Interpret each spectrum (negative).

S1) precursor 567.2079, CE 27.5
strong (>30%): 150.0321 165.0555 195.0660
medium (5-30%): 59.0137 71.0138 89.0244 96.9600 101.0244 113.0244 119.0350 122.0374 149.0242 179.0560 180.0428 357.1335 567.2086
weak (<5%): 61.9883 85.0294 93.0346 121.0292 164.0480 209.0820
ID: Ion C27H35O13-, likely [M-H]- of C27H36O13; structure open.
Fragment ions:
- m/z 567.2086 precursor
- m/z 209.0820 C11H13O4-
- m/z 195.0660 C10H11O4-
- m/z 179.0560 C6H11O6-
- m/z 165.0555 C9H9O3-
- m/z 150.0321 C8H6O3-•
- m/z 149.0242 C8H5O3-
- m/z 122.0374 C7H6O2-•
- m/z 119.0350 C4H7O4-
- m/z 113.0244 C5H5O3-
- m/z 101.0244 C4H5O3-
- m/z 89.0244 C3H5O3-
- m/z 85.0294 C4H5O2-
- m/z 71.0138 C3H3O2-
- m/z 59.0137 C2H3O2-

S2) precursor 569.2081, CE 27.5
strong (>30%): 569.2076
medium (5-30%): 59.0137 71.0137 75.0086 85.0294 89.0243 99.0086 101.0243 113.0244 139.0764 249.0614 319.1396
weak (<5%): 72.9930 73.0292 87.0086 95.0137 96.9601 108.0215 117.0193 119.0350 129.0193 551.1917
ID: Composition C23H37O16-; not identified further.
Fragment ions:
- m/z 569.2076 precursor
- m/z 319.1396 C14H23O8-
- m/z 249.0614 C9H13O8-
- m/z 139.0764 C8H11O2-
- m/z 129.0193 C5H5O4-
- m/z 119.0350 C4H7O4-
- m/z 117.0193 C4H5O4-
- m/z 113.0244 C5H5O3-
- m/z 101.0243 C4H5O3-
- m/z 99.0086 C4H3O3-
- m/z 95.0137 C5H3O2-
- m/z 89.0243 C3H5O3-
- m/z 87.0086 C3H3O3-
- m/z 85.0294 C4H5O2-
- m/z 75.0086 C2H3O3-
- m/z 73.0292 C3H5O2-
- m/z 72.9930 C2HO3-
- m/z 71.0137 C3H3O2-
- m/z 59.0137 C2H3O2-

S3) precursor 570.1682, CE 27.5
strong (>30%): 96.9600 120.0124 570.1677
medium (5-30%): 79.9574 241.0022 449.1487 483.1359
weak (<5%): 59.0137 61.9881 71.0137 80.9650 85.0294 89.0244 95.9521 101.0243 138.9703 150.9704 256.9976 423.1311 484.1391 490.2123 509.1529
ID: Not annotated.

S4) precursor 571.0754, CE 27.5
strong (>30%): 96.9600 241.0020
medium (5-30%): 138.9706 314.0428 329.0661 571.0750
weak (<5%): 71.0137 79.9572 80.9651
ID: No annotation.

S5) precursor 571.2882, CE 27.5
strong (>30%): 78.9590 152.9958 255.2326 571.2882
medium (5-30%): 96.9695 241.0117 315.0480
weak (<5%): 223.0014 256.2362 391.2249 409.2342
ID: Level 3: LPI 16:0 | C25H49O12P | [M-H]-. The spectrum gives chain length, not branching or attachment site.
Fragment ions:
- m/z 571.2882 precursor
- m/z 255.2326 C16H31O2-
- m/z 241.0117 C6H10O8P-
- m/z 152.9958 C3H6O5P-
- m/z 96.9695 H2O4P-
- m/z 78.9590 O3P-

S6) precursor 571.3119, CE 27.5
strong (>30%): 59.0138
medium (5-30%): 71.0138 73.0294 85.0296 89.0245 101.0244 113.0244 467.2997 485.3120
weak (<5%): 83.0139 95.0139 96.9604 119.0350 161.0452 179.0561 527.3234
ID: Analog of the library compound (C=C1C(OC2OC(CO)C(O)C(O)C2O)CC2C(C)(C)C(O)CCC2(C)C1CCC(C)=CCOC(=O)CC(=O)O); mass difference +2.0157, +H2. (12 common, 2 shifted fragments) Likely C29H48O11, observed as [M-H]-.
Fragment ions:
- m/z 485.3120 C26H45O8-
- m/z 161.0452 C6H9O5-
- m/z 119.0350 C4H7O4-
- m/z 113.0244 C5H5O3-
- m/z 101.0244 C4H5O3-
- m/z 95.0139 C5H3O2-
- m/z 89.0245 C3H5O3-
- m/z 85.0296 C4H5O2-
- m/z 83.0139 C4H3O2-
- m/z 73.0294 C3H5O2-
- m/z 71.0138 C3H3O2-
- m/z 59.0138 C2H3O2-

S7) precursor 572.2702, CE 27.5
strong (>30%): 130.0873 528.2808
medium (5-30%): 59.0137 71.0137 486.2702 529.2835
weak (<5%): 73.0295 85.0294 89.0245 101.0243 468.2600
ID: Ion C27H42NO12-, likely [M-H]- of C27H43NO12; structure open.
Fragment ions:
- m/z 528.2808 C26H42NO10-
- m/z 130.0873 C6H12NO2-
- m/z 71.0137 C3H3O2-
- m/z 59.0137 C2H3O2-

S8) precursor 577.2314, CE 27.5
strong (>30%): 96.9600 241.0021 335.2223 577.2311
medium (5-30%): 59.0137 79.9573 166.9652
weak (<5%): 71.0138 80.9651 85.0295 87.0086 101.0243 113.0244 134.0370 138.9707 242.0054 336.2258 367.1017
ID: Unassigned.

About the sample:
Organism listed for the study: Bassia scoparia
MS platform: Q Exactive
Title: Reference metabolome of Bassia scoparia, several tissues, redundant spectra removed
